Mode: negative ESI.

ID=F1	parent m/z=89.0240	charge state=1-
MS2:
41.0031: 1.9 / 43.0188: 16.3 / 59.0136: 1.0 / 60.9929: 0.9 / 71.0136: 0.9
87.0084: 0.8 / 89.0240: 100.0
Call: The ion is C3H5O3-. Estimated probability 1.00. Eluted at 4 s. Collision energy 30.
Annotated peaks: 41.0031 C2HO- (loss of CH4O2); 43.0188 C2H3O- (loss of CH2O2); 59.0136 C2H3O2- (loss of CH2O); 60.9929 CHO3- (loss of C2H4); 71.0136 C3H3O2- (loss of H2O); 89.0240 precursor

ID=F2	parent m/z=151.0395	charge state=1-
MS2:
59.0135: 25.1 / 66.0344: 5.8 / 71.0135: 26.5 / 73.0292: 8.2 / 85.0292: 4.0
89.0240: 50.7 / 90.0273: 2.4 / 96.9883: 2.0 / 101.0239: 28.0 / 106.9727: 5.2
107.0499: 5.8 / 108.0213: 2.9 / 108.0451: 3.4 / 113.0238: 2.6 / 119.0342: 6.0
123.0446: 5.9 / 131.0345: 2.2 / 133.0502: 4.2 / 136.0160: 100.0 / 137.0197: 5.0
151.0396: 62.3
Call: The ion is C8H7O3-. Estimated probability 1.00. Eluted at 10 s. Collision energy 30.
Annotated peaks: 59.0135 C2H3O2- (loss of C6H4O); 71.0135 C3H3O2- (loss of C5H4O); 101.0239 C4H5O3- (loss of C4H2); 107.0499 C7H7O- (loss of CO2); 123.0446 C7H7O2- (loss of CO); 136.0160 C7H4O3-•; 151.0396 precursor

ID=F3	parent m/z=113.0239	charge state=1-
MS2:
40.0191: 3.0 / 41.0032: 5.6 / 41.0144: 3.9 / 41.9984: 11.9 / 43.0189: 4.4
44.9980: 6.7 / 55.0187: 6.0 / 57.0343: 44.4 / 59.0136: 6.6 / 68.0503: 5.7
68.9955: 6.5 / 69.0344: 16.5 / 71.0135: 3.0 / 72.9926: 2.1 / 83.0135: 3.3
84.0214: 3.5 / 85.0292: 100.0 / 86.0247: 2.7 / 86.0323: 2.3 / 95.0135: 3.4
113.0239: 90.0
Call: Ion C5H5O3-, likely [M-H]- of C5H6O3; structure open. Estimated probability 0.99. Eluted at 7 s. Collision energy 30.
Annotated peaks: 41.0032 C2HO- (loss of C3H4O2); 43.0189 C2H3O- (loss of C3H2O2); 44.9980 CHO2- (loss of C4H4O); 55.0187 C3H3O- (loss of C2H2O2); 57.0343 C3H5O- (loss of C2O2); 59.0136 C2H3O2- (loss of C3H2O); 69.0344 C4H5O- (loss of CO2); 85.0292 C4H5O2- (loss of CO); 113.0239 precursor
Possible structures for C5H6O3 [M-H]- (probability): CC1=C(O)C(=O)CO1 20%; 2-hydroxypent-2-enedial, O=CCC=C(O)C=O 12%; 2-hydroxy-5-methylfuran-3-one, CC1=CC(=O)C(O)O1 4%; none of these 64%

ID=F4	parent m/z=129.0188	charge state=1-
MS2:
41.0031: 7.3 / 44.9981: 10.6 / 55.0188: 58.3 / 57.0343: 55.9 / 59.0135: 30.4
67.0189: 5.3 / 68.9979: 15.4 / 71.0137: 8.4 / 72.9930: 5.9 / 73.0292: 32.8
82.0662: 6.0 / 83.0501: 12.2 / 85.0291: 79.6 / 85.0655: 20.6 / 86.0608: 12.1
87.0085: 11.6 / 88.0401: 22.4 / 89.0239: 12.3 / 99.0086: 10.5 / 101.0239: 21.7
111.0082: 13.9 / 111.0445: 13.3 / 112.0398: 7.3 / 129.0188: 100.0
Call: The ion is C5H5O4-. Estimated probability 0.99. Eluted at 8 s. Collision energy 30.
Annotated peaks: 41.0031 C2HO- (loss of C3H4O3); 44.9981 CHO2- (loss of C4H4O2); 55.0188 C3H3O- (loss of C2H2O3); 57.0343 C3H5O- (loss of C2O3); 59.0135 C2H3O2- (loss of C3H2O2); 67.0189 C4H3O- (loss of CH2O3); 68.9979 C3HO2- (loss of C2H4O2); 71.0137 C3H3O2- (loss of C2H2O2); 72.9930 C2HO3- (loss of C3H4O); 73.0292 C3H5O2- (loss of C2O2); 85.0291 C4H5O2- (loss of CO2); 87.0085 C3H3O3- (loss of C2H2O); 99.0086 C4H3O3- (loss of CH2O); 101.0239 C4H5O3- (loss of CO); 111.0082 C5H3O3- (loss of H2O); 129.0188 precursor

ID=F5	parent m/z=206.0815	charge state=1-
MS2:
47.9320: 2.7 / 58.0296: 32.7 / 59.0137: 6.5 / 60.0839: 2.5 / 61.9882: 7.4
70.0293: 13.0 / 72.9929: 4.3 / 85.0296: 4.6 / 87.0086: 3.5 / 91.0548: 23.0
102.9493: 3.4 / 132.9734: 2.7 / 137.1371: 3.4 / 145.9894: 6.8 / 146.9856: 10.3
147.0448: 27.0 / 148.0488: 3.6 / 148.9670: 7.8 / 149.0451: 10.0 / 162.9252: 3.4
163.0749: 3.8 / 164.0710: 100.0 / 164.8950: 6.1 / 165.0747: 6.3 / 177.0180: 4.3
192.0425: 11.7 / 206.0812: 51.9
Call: The ion is C11H12NO3-. Class: Carboxylic acids and derivatives. Estimated probability 1.00. Eluted at 10 s. Collision energy 30.
Annotated peaks: 58.0296 C2H4NO-; 59.0137 C2H3O2-; 70.0293 C3H4NO-; 72.9929 C2HO3-; 85.0296 C4H5O2-; 91.0548 C7H7-; 147.0448 C9H7O2- (loss of C2H5NO); 164.0710 C9H10NO2- (loss of C2H2O); 206.0812 precursor

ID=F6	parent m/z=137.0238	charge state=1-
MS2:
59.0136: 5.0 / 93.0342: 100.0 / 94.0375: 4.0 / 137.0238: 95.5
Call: The ion is C7H5O3-. Estimated probability 1.00. Eluted at 5 s. Collision energy 30.
Annotated peaks: 93.0342 C6H5O- (loss of CO2); 137.0238 precursor

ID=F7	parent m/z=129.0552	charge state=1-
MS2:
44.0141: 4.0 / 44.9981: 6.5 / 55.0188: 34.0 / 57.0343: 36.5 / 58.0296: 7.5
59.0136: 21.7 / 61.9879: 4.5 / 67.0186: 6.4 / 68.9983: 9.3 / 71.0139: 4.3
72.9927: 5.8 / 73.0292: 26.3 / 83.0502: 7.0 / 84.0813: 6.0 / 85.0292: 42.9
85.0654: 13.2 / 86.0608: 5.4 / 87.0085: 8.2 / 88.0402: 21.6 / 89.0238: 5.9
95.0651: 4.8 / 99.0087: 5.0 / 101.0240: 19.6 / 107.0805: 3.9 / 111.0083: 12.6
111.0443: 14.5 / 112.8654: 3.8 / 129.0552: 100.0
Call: The ion is C6H9O3-. Estimated probability 1.00. Eluted at 9 s. Collision energy 30.
Annotated peaks: 44.9981 CHO2- (loss of C5H8O); 55.0188 C3H3O- (loss of C3H6O2); 57.0343 C3H5O- (loss of C3H4O2); 59.0136 C2H3O2- (loss of C4H6O); 67.0186 C4H3O- (loss of C2H6O2); 68.9983 C3HO2- (loss of C3H8O); 71.0139 C3H3O2- (loss of C3H6O); 72.9927 C2HO3- (loss of C4H8); 73.0292 C3H5O2- (loss of C3H4O); 83.0502 C5H7O- (loss of CH2O2); 85.0292 C4H5O2- (loss of C2H4O); 85.0654 C5H9O- (loss of CO2); 87.0085 C3H3O3- (loss of C3H6); 89.0238 C3H5O3- (loss of C3H4); 99.0087 C4H3O3- (loss of C2H6); 101.0240 C4H5O3- (loss of C2H4); 111.0443 C6H7O2- (loss of H2O); 129.0552 precursor

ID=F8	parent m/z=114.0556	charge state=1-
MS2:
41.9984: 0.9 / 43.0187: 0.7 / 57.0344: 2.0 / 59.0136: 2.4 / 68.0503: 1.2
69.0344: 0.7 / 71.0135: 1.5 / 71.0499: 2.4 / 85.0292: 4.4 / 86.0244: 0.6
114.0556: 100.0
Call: The ion is C5H8NO2-. Class: Carboxylic acids and derivatives. Estimated probability 1.00. Eluted at 5 s. Collision energy 30.
Annotated peaks: 41.9984 CNO- (loss of C4H8O); 43.0187 C2H3O- (loss of C3H5NO); 57.0344 C3H5O- (loss of C2H3NO); 59.0136 C2H3O2- (loss of C3H5N); 68.0503 C4H6N- (loss of CH2O2); 69.0344 C4H5O- (loss of CH3NO); 71.0135 C3H3O2- (loss of C2H5N); 71.0499 C4H7O- (loss of HNCO); 85.0292 C4H5O2- (loss of CH3N); 86.0244 C3H4NO2- (loss of C2H4); 114.0556 precursor

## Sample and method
Organism or sample type: Medicago sativa (alfalfa silage)
Acquired on: Thermo Orbitrap Exploris 120
Method: negative mode
Treatment: no inoculation (water spray control)
Material: alfalfa silage
Sample: chromatography: Reversed phase; Phenomenex Kinetex HILIC (50 x 2.1 mm, 2.6 μm); sample source: CK Silage
Project: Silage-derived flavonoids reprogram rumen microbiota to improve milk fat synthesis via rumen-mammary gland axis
